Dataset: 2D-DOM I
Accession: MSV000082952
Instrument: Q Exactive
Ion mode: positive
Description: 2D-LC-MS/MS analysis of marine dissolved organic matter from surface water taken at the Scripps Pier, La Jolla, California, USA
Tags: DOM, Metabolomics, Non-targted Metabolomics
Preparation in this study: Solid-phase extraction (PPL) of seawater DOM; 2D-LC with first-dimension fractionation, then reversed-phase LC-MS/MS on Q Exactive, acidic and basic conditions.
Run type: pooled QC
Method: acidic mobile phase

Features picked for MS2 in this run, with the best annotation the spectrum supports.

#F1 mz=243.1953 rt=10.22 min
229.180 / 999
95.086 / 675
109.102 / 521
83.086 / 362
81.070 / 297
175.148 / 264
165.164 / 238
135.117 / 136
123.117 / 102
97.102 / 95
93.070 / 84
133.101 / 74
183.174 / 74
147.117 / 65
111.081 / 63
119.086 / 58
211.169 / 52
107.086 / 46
Ion C14H27O3+, likely [M+H]+ of C14H26O3; structure open.
Structure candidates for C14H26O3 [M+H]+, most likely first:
14% methyl 11-oxotridecanoate, CCC(=O)CCCCCCCCCC(=O)OC
86% something else
Peak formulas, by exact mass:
81.070 C6H9+ (loss of C8H18O3)
83.086 C6H11+ (loss of C8H16O3)
93.070 C7H9+ (loss of C7H18O3)
95.086 C7H11+ (loss of C7H16O3)
97.102 C7H13+ (loss of C7H14O3)
107.086 C8H11+ (loss of C6H16O3)
109.102 C8H13+ (loss of C6H14O3)
111.081 C7H11O+ (loss of C7H16O2)
119.086 C9H11+ (loss of C5H16O3)
123.117 C9H15+ (loss of C5H12O3)
133.101 C10H13+ (loss of C4H14O3)
147.117 C11H15+ (loss of C3H12O3)
165.164 C12H21+ (loss of C2H6O3)
175.148 C13H19+ (loss of CH8O3)
183.174 C12H23O+ (loss of C2H4O2)
211.169 C13H23O2+ (loss of CH4O)
229.180 C13H25O3+ (loss of CH2)

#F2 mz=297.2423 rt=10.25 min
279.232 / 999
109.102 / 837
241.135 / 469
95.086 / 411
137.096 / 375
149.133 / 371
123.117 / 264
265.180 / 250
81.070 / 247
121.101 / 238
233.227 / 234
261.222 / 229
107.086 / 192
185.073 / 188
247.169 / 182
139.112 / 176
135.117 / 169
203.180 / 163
The ion is C18H33O3+.
Peak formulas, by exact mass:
81.070 C6H9+
95.086 C7H11+
107.086 C8H11+ (loss of C10H22O3)
109.102 C8H13+ (loss of C10H20O3)
121.101 C9H13+ (loss of C9H20O3)
123.117 C9H15+ (loss of C9H18O3)
135.117 C10H15+ (loss of C8H18O3)
137.096 C9H13O+ (loss of C9H20O2)
139.112 C9H15O+ (loss of C9H18O2)
149.133 C11H17+ (loss of C7H16O3)
203.180 C15H23+ (loss of C3H10O3)
233.227 C17H29+ (loss of CH2O2 + H2O)
261.222 C18H29O+ (loss of 2 H2O)
279.232 C18H31O2+ (loss of H2O)

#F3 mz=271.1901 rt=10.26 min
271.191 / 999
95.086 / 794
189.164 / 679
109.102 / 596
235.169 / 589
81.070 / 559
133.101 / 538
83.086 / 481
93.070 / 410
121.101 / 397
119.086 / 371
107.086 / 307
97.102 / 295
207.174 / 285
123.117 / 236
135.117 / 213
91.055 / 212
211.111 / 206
The ion is C15H27O4+. Class: Fatty Acyls.
Peak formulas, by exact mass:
81.070 C6H9+ (loss of C9H18O4)
83.086 C6H11+ (loss of C9H16O4)
91.055 C7H7+ (loss of C8H20O4)
93.070 C7H9+ (loss of C8H18O4)
95.086 C7H11+ (loss of C8H16O4)
97.102 C7H13+ (loss of C8H14O4)
107.086 C8H11+ (loss of C7H16O4)
109.102 C8H13+ (loss of C7H14O4)
119.086 C9H11+ (loss of C6H16O4)
121.101 C9H13+ (loss of C6H14O4)
123.117 C9H15+ (loss of C6H12O4)
133.101 C10H13+ (loss of C5H14O4)
135.117 C10H15+ (loss of C5H12O4)
189.164 C14H21+ (loss of CH6O4)
207.174 C14H23O+ (loss of CH2O2 + H2O)
235.169 C15H23O2+ (loss of 2 H2O)
271.191 C15H27O4+ precursor

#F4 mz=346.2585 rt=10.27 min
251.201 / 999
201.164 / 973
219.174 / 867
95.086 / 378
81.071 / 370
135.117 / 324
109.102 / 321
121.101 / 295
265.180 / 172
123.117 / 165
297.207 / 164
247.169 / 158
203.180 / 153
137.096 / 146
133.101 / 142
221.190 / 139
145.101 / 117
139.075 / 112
The ion is C18H36NO5+.
Peak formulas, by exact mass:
81.071 C6H9+
95.086 C7H11+
109.102 C8H13+
121.101 C9H13+
123.117 C9H15+
133.101 C10H13+
135.117 C10H15+
137.096 C9H13O+
139.075 C8H11O2+
145.101 C11H13+
201.164 C15H21+ (loss of C3H15NO5)
203.180 C15H23+ (loss of C3H13NO5)
219.174 C15H23O+ (loss of C3H13NO4)
221.190 C15H25O+ (loss of C3H11NO4)
247.169 C16H23O2+ (loss of C2H13NO3)
251.201 C16H27O2+ (loss of C2H9NO3)
265.180 C16H25O3+ (loss of C2H11NO2)
297.207 C17H29O4+ (loss of CH7NO)

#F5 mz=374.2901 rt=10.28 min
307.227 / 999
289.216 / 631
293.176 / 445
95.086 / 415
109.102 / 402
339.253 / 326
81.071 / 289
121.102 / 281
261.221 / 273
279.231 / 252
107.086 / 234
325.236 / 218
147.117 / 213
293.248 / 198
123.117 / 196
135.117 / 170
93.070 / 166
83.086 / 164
Ion C20H40NO5+, likely [M+NH4]+ of C20H36O5; structure open.
Peak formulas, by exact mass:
81.071 C6H9+
83.086 C6H11+
93.070 C7H9+
95.086 C7H11+
107.086 C8H11+
109.102 C8H13+
121.102 C9H13+
123.117 C9H15+
135.117 C10H15+
147.117 C11H15+
289.216 C19H29O2+ (loss of CH11NO3)
293.248 C19H33O2+ (loss of CH7NO3)
307.227 C19H31O3+ (loss of CH9NO2)
339.253 C20H35O4+ (loss of H2O + NH3)

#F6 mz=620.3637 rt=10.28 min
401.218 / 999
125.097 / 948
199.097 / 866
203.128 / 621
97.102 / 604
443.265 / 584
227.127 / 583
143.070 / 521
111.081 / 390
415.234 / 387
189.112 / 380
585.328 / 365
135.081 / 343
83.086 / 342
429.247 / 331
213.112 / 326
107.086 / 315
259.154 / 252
Ion C30H54NO12+, likely [M+NH4]+ of C30H50O12; structure open.
Peak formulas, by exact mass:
83.086 C6H11+
97.102 C7H13+
107.086 C8H11+
111.081 C7H11O+
125.097 C8H13O+
135.081 C9H11O+
143.070 C7H11O3+
189.112 C9H17O4+
199.097 C10H15O4+
203.128 C10H19O4+
259.154 C13H23O5+
401.218 C20H33O8+
415.234 C21H35O8+
443.265 C23H39O8+ (loss of C7H15NO4)
585.328 C30H49O11+ (loss of H2O + NH3)

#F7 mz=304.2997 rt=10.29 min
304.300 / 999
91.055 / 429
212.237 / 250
The ion is C21H38N+. Class: Benzene and substituted derivatives.
Peak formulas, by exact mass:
91.055 C7H7+
212.237 C14H30N+ (loss of C7H8)
304.300 C21H38N+ precursor

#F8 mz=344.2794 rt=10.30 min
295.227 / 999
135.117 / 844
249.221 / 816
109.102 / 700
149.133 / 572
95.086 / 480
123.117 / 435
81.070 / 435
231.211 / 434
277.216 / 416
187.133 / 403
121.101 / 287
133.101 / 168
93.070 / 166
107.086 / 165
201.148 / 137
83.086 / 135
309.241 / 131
Ion C19H38NO4+, likely [M+NH4]+ of C19H34O4; structure open.
Peak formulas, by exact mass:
81.070 C6H9+
83.086 C6H11+
93.070 C7H9+
95.086 C7H11+
107.086 C8H11+
109.102 C8H13+
121.101 C9H13+
123.117 C9H15+
133.101 C10H13+
135.117 C10H15+
149.133 C11H17+ (loss of C8H21NO4)
187.133 C10H19O3+ (loss of C9H19NO)
201.148 C11H21O3+ (loss of C8H17NO)
231.211 C17H27+ (loss of C2H11NO4)
249.221 C17H29O+ (loss of C2H9NO3)
277.216 C18H29O2+ (loss of CH9NO2)
295.227 C18H31O3+ (loss of CH7NO)

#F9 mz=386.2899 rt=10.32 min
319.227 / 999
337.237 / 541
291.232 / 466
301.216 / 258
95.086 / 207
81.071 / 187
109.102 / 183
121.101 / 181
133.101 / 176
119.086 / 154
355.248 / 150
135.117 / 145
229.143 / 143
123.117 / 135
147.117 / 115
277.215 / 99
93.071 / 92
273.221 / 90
Ion C21H40NO5+, likely [M+NH4]+ of C21H36O5; structure open.
Peak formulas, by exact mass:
81.071 C6H9+
93.071 C7H9+
95.086 C7H11+
109.102 C8H13+
119.086 C9H11+
121.101 C9H13+
123.117 C9H15+
133.101 C10H13+
135.117 C10H15+
147.117 C11H15+
229.143 C12H21O4+ (loss of C9H19NO)
319.227 C20H31O3+ (loss of CH9NO2)

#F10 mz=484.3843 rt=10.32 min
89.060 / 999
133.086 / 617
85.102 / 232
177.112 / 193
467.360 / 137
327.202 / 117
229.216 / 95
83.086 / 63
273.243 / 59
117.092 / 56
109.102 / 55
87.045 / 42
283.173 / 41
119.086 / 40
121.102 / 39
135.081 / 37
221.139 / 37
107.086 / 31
Ion C24H54NO8+, likely [M+NH4]+ of C24H50O8; structure open. Class: Organooxygen compounds.
Structure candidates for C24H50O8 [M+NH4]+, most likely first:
50% CCCCCCCCCCOCCOCCOCCOCCOCCOCCOCCO
50% something else
Peak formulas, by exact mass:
83.086 C6H11+
85.102 C6H13+
87.045 C4H7O2+
89.060 C4H9O2+
109.102 C8H13+
117.092 C6H13O2+
133.086 C6H13O3+
177.112 C8H17O4+
229.216 C14H29O2+
327.202 C14H31O8+ (loss of C10H23N)
467.360 C24H51O8+ (loss of NH3)

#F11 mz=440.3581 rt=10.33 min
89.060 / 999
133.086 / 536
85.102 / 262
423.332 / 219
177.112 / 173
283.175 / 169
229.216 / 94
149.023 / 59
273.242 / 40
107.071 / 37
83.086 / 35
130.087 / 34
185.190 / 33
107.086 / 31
Ion C22H50NO7+, likely [M+NH4]+ of C22H46O7; structure open. Class: Organooxygen compounds.
Structure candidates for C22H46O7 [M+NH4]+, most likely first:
45% CCCCCCCCCCOCCOCCOCCOCCOCCOCCO
6% CC(C)CCCCCCCOCCOCCOCCOCCOCCOCCO
49% something else
Peak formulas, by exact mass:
85.102 C6H13+
89.060 C4H9O2+
133.086 C6H13O3+
177.112 C8H17O4+
229.216 C14H29O2+
423.332 C22H47O7+ (loss of NH3)

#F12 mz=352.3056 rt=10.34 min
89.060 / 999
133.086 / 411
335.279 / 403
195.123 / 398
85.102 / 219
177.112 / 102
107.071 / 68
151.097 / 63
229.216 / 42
Ion C18H42NO5+, likely [M+NH4]+ of C18H38O5; structure open. Class: Organooxygen compounds.
Structure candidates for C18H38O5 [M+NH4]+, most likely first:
37% 2-[2-[2-(2-decoxyethoxy)ethoxy]ethoxy]ethanol, CCCCCCCCCCOCCOCCOCCOCCO
5% 2-[2-[2-[2-(8-methylnonoxy)ethoxy]ethoxy]ethoxy]ethanol, CC(C)CCCCCCCOCCOCCOCCOCCO
58% something else
Peak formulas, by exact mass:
85.102 C6H13+
107.071 C4H11O3+
151.097 C6H15O4+
195.123 C8H19O5+ (loss of C10H23N)
335.279 C18H39O5+ (loss of NH3)

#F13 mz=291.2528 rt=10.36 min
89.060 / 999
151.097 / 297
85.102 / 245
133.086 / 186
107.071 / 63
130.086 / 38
The ion is C16H35O4+. Class: Organooxygen compounds.
Peak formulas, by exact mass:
85.102 C6H13+
107.071 C4H11O3+ (loss of C12H24O)
151.097 C6H15O4+ (loss of C10H20)

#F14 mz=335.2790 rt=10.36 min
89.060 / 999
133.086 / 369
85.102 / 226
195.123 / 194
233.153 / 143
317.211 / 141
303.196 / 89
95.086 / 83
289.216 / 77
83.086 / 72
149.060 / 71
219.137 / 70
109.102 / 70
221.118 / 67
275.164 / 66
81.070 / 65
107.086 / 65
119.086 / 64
Ion C18H39O5+, likely [M+H]+ of C18H38O5; structure open. Class: Organooxygen compounds.
Structure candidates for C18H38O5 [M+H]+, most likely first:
30% 2-[2-[2-(2-decoxyethoxy)ethoxy]ethoxy]ethanol, CCCCCCCCCCOCCOCCOCCOCCO
7% 2-[2-[2-[2-(3-methylnonoxy)ethoxy]ethoxy]ethoxy]ethanol, CCCCCCC(C)CCOCCOCCOCCOCCO
6% 2-[2-[2-[2-(8-methylnonoxy)ethoxy]ethoxy]ethoxy]ethanol, CC(C)CCCCCCCOCCOCCOCCOCCO
3% 2-[2-[2-[2-(7-methylnonoxy)ethoxy]ethoxy]ethoxy]ethanol, CCC(C)CCCCCCOCCOCCOCCOCCO
54% something else
Peak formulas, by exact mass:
81.070 C6H9+
83.086 C6H11+
85.102 C6H13+
95.086 C7H11+
107.086 C8H11+
109.102 C8H13+
119.086 C9H11+
195.123 C8H19O5+ (loss of C10H20)

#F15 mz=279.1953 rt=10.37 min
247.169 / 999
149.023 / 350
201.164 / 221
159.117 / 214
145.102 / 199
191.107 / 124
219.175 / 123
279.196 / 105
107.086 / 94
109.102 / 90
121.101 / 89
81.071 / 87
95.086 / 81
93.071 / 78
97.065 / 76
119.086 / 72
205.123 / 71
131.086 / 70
The ion is C17H27O3+.
Peak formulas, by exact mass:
81.071 C6H9+ (loss of C11H18O3)
93.071 C7H9+ (loss of C10H18O3)
95.086 C7H11+ (loss of C10H16O3)
97.065 C6H9O+ (loss of C11H18O2)
107.086 C8H11+ (loss of C9H16O3)
109.102 C8H13+ (loss of C9H14O3)
119.086 C9H11+ (loss of C8H16O3)
121.101 C9H13+ (loss of C8H14O3)
131.086 C10H11+ (loss of C7H16O3)
145.102 C11H13+ (loss of C6H14O3)
159.117 C12H15+ (loss of C5H12O3)
191.107 C12H15O2+ (loss of C5H12O)
201.164 C15H21+ (loss of C2H6O3)
205.123 C13H17O2+ (loss of C4H10O)
219.175 C15H23O+ (loss of C2H4O2)
247.169 C16H23O2+ (loss of CH4O)
279.196 C17H27O3+ precursor

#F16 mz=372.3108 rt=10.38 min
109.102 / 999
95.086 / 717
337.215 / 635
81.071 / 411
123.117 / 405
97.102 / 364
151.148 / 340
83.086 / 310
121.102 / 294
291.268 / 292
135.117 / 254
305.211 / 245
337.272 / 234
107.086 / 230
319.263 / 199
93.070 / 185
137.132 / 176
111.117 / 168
Ion C21H42NO4+, likely [M+NH4]+ of C21H38O4; structure open.
Peak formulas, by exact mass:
81.071 C6H9+
83.086 C6H11+
93.070 C7H9+
95.086 C7H11+
97.102 C7H13+
107.086 C8H11+
109.102 C8H13+
111.117 C8H15+
121.102 C9H13+
123.117 C9H15+
135.117 C10H15+
137.132 C10H17+
151.148 C11H19+
319.263 C21H35O2+ (loss of 2 H2O + NH3)

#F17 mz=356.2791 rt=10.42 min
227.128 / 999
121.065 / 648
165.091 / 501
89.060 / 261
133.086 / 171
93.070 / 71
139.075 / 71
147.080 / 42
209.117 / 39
The ion is C20H38NO4+. Class: Benzene and substituted derivatives.
Peak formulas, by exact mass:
93.070 C7H9+
121.065 C8H9O+
139.075 C8H11O2+
147.080 C10H11O+
165.091 C10H13O2+ (loss of C10H25NO2)
227.128 C12H19O4+ (loss of C8H19N)

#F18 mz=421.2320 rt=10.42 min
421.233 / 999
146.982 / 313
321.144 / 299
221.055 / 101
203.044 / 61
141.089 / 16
Ion C18H39NaO7P+, likely [M+Na]+ of C18H39O7P; structure open. Class: Organic phosphoric acids and derivatives.
Structure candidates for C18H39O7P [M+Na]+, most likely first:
17% Tri(butoxyethyl)phosphate, CCCCOCCOP(=O)(OCCOCCCC)OCCOCCCC
83% something else
Peak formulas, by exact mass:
141.089 C6H14NaO2+
146.982 C2H5NaO4P+
203.044 C6H13NaO4P+
221.055 C6H15NaO5P+
321.144 C12H27NaO6P+ (loss of C6H12O)
421.233 C18H39NaO7P+ precursor

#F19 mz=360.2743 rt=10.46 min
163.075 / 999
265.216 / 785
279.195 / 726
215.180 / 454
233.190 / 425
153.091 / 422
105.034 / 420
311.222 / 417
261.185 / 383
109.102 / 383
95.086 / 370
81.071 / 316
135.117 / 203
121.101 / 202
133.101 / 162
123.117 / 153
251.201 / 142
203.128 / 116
The ion is C19H38NO5+.
Peak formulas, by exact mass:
81.071 C6H9+
95.086 C7H11+
105.034 C7H5O+
109.102 C8H13+
121.101 C9H13+
123.117 C9H15+
133.101 C10H13+
135.117 C10H15+
153.091 C9H13O2+
163.075 C10H11O2+ (loss of C9H27NO3)
203.128 C10H19O4+ (loss of C9H19NO)
215.180 C16H23+ (loss of C3H15NO5)
233.190 C16H25O+ (loss of C3H13NO4)
251.201 C16H27O2+ (loss of C3H11NO3)
261.185 C17H25O2+ (loss of C2H13NO3)
265.216 C17H29O2+ (loss of C2H9NO3)
279.195 C17H27O3+ (loss of C2H11NO2)
311.222 C18H31O4+ (loss of CH7NO)

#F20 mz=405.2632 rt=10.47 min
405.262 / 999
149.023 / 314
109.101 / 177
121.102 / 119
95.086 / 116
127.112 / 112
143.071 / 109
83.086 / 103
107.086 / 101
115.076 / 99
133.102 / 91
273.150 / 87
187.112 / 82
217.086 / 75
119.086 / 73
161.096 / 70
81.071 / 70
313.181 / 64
Ion C24H37O5+, likely [M+H]+ of C24H36O5; structure open.
Structure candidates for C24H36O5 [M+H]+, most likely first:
29% CCCCCC#CC#CC=CCCCCCC1OC(C)(OC)C(C)(OC)OC1=O
71% something else
Peak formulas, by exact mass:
81.071 C6H9+
83.086 C6H11+
95.086 C7H11+
107.086 C8H11+
109.101 C8H13+
115.076 C6H11O2+
119.086 C9H11+
121.102 C9H13+
127.112 C8H15O+
133.102 C10H13+
143.071 C7H11O3+
149.023 C8H5O3+
161.096 C11H13O+
187.112 C13H15O+
217.086 C13H13O3+ (loss of C11H24O2)
273.150 C17H21O3+ (loss of C7H16O2)
405.262 C24H37O5+ precursor

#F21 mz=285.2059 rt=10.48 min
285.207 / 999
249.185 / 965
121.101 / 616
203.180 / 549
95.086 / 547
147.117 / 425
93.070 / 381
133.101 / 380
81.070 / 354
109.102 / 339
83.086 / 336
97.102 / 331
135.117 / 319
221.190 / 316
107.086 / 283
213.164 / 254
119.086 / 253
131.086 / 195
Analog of 8-hydroxy-8-(3-octyloxiran-2-yl)octanoic acid (CCCCCCCCC1OC1C(O)CCCCCCC(=O)O); mass difference -30.0470, -C2H6. 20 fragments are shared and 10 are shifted. Formula C16H28O4, [M+H]+. The link is tentative.
Peak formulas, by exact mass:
81.070 C6H9+
83.086 C6H11+
93.070 C7H9+ (loss of C9H20O4)
95.086 C7H11+ (loss of C9H18O4)
97.102 C7H13+ (loss of C9H16O4)
107.086 C8H11+ (loss of C8H18O4)
109.102 C8H13+ (loss of C8H16O4)
119.086 C9H11+ (loss of C7H18O4)
121.101 C9H13+ (loss of C7H16O4)
131.086 C10H11+ (loss of C6H18O4)
135.117 C10H15+ (loss of C6H14O4)
147.117 C11H15+ (loss of C5H14O4)
203.180 C15H23+ (loss of CH6O4)
213.164 C16H21+ (loss of H8O4)
221.190 C15H25O+ (loss of CH2O2 + H2O)
249.185 C16H25O2+ (loss of 2 H2O)
285.207 C16H29O4+ precursor

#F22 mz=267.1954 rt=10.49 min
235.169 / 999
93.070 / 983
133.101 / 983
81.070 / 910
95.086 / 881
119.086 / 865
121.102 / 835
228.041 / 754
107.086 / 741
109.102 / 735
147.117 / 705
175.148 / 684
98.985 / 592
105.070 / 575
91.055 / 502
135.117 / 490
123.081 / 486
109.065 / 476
The ion is C16H27O3+.
Peak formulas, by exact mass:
81.070 C6H9+ (loss of C10H18O3)
91.055 C7H7+ (loss of C9H20O3)
93.070 C7H9+ (loss of C9H18O3)
95.086 C7H11+ (loss of C9H16O3)
105.070 C8H9+ (loss of C8H18O3)
107.086 C8H11+ (loss of C8H16O3)
109.065 C7H9O+ (loss of C9H18O2)
109.102 C8H13+ (loss of C8H14O3)
119.086 C9H11+ (loss of C7H16O3)
121.102 C9H13+ (loss of C7H14O3)
123.081 C8H11O+ (loss of C8H16O2)
133.101 C10H13+ (loss of C6H14O3)
135.117 C10H15+ (loss of C6H12O3)
147.117 C11H15+ (loss of C5H12O3)
175.148 C13H19+ (loss of C3H8O3)
235.169 C15H23O2+ (loss of CH4O)

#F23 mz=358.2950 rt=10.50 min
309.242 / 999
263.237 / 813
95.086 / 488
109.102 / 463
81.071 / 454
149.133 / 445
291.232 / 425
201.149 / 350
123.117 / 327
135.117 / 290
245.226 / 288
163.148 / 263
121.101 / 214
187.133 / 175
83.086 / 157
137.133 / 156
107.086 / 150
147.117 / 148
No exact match. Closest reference: Neodihydroprotolichesterinic acid, CC1C(=O)OC(CCCCCCCCCC(C)(C)C)C1C(=O)O ([M+NH4]+ 344.2795), shifted by +14.0157 (+CH2). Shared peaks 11, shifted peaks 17. Formula C20H36O4, [M+NH4]+. The formula is firmer than the structure.
Peak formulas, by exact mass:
81.071 C6H9+
83.086 C6H11+
95.086 C7H11+
107.086 C8H11+
109.102 C8H13+
121.101 C9H13+
123.117 C9H15+
135.117 C10H15+
137.133 C10H17+
147.117 C11H15+
149.133 C11H17+
163.148 C12H19+ (loss of C8H21NO4)
245.226 C18H29+ (loss of C2H11NO4)
263.237 C18H31O+ (loss of C2H9NO3)
291.232 C19H31O2+ (loss of CH9NO2)
309.242 C19H33O3+ (loss of CH7NO)

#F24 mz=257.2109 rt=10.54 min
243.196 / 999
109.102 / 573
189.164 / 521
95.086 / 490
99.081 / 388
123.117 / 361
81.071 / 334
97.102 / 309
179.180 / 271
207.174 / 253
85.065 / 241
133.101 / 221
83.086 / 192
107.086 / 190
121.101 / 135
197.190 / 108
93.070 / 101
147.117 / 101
Ion C15H29O3+, likely [M+H]+ of C15H28O3; structure open.
Structure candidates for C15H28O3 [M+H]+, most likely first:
15% methyl 12-oxotetradecanoate, CCC(=O)CCCCCCCCCCC(=O)OC
85% something else
Peak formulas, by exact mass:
81.071 C6H9+ (loss of C9H20O3)
83.086 C6H11+ (loss of C9H18O3)
85.065 C5H9O+ (loss of C10H20O2)
93.070 C7H9+ (loss of C8H20O3)
95.086 C7H11+ (loss of C8H18O3)
97.102 C7H13+ (loss of C8H16O3)
99.081 C6H11O+ (loss of C9H18O2)
107.086 C8H11+ (loss of C7H18O3)
109.102 C8H13+ (loss of C7H16O3)
121.101 C9H13+ (loss of C6H16O3)
123.117 C9H15+ (loss of C6H14O3)
133.101 C10H13+ (loss of C5H16O3)
179.180 C13H23+ (loss of C2H6O3)
189.164 C14H21+ (loss of CH8O3)
197.190 C13H25O+ (loss of C2H4O2)
207.174 C14H23O+ (loss of CH6O2)
243.196 C14H27O3+ (loss of CH2)

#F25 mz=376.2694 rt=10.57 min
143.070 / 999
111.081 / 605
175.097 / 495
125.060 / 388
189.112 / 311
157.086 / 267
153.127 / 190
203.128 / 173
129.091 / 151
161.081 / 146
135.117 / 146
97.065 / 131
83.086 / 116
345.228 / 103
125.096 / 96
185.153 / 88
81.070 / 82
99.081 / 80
Ion C19H38NO6+, likely [M+NH4]+ of C19H34O6; structure open. Class: Fatty Acyls.
Peak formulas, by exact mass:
81.070 C6H9+
83.086 C6H11+
97.065 C6H9O+
99.081 C6H11O+
111.081 C7H11O+
125.060 C7H9O2+
125.096 C8H13O+
129.091 C7H13O2+
135.117 C10H15+
143.070 C7H11O3+
153.127 C10H17O+
157.086 C8H13O3+
161.081 C7H13O4+
175.097 C8H15O4+
185.153 C11H21O2+ (loss of C8H17NO4)
189.112 C9H17O4+ (loss of C10H21NO2)
203.128 C10H19O4+ (loss of C9H19NO2)
345.228 C18H33O6+ (loss of CH5N)

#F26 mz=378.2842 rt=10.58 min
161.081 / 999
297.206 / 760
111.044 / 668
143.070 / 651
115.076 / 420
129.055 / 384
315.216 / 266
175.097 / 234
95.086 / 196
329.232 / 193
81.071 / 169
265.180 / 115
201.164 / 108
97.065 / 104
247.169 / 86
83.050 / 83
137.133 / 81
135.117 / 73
Ion C19H40NO6+, likely [M+NH4]+ of C19H36O6; structure open.
Peak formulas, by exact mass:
81.071 C6H9+
83.050 C5H7O+
95.086 C7H11+
97.065 C6H9O+
111.044 C6H7O2+
115.076 C6H11O2+
129.055 C6H9O3+
135.117 C10H15+
137.133 C10H17+
143.070 C7H11O3+
161.081 C7H13O4+
175.097 C8H15O4+
201.164 C15H21+ (loss of C4H19NO6)
247.169 C16H23O2+ (loss of C3H17NO4)
265.180 C16H25O3+ (loss of C3H15NO3)
297.206 C17H29O4+ (loss of C2H11NO2)
315.216 C17H31O5+ (loss of C2H9NO)
329.232 C18H33O5+ (loss of CH7NO)

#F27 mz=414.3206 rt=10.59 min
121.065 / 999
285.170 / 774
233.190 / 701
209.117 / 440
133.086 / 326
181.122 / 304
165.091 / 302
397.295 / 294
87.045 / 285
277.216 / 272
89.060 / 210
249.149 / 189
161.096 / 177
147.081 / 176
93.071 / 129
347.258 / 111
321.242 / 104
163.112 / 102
Ion C23H44NO5+, likely [M+NH4]+ of C23H40O5; structure open. Class: Benzene and substituted derivatives.
Peak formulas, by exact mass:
87.045 C4H7O2+
93.071 C7H9+
121.065 C8H9O+
147.081 C10H11O+
161.096 C11H13O+
163.112 C11H15O+
165.091 C10H13O2+
181.122 C11H17O2+
209.117 C12H17O3+
285.170 C15H25O5+ (loss of C8H19N)
321.242 C20H33O3+ (loss of C3H11NO2)
347.258 C22H35O3+ (loss of CH9NO2)
397.295 C23H41O5+ (loss of NH3)

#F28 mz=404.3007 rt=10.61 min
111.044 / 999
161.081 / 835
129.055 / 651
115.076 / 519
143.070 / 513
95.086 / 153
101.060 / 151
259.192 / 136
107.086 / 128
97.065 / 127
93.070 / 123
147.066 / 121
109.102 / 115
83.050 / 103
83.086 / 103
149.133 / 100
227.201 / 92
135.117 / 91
Ion C21H42NO6+, likely [M+NH4]+ of C21H38O6; structure open.
Peak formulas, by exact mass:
83.050 C5H7O+
83.086 C6H11+
93.070 C7H9+
95.086 C7H11+
97.065 C6H9O+
101.060 C5H9O2+
107.086 C8H11+
109.102 C8H13+
111.044 C6H7O2+
115.076 C6H11O2+
129.055 C6H9O3+
135.117 C10H15+
143.070 C7H11O3+
147.066 C6H11O4+
149.133 C11H17+
161.081 C7H13O4+
227.201 C14H27O2+ (loss of C7H15NO4)
259.192 C14H27O4+ (loss of C7H15NO2)

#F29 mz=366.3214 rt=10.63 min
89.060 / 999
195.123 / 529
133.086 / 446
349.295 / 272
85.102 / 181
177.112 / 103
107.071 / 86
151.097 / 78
Ion C19H44NO5+, likely [M+NH4]+ of C19H40O5; structure open. Class: Organooxygen compounds.
Structure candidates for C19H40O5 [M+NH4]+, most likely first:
49% 2-[2-[2-(2-undecoxyethoxy)ethoxy]ethoxy]ethanol, CCCCCCCCCCCOCCOCCOCCOCCO
51% something else
Peak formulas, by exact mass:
85.102 C6H13+
107.071 C4H11O3+
151.097 C6H15O4+
195.123 C8H19O5+ (loss of C11H25N)
349.295 C19H41O5+ (loss of NH3)
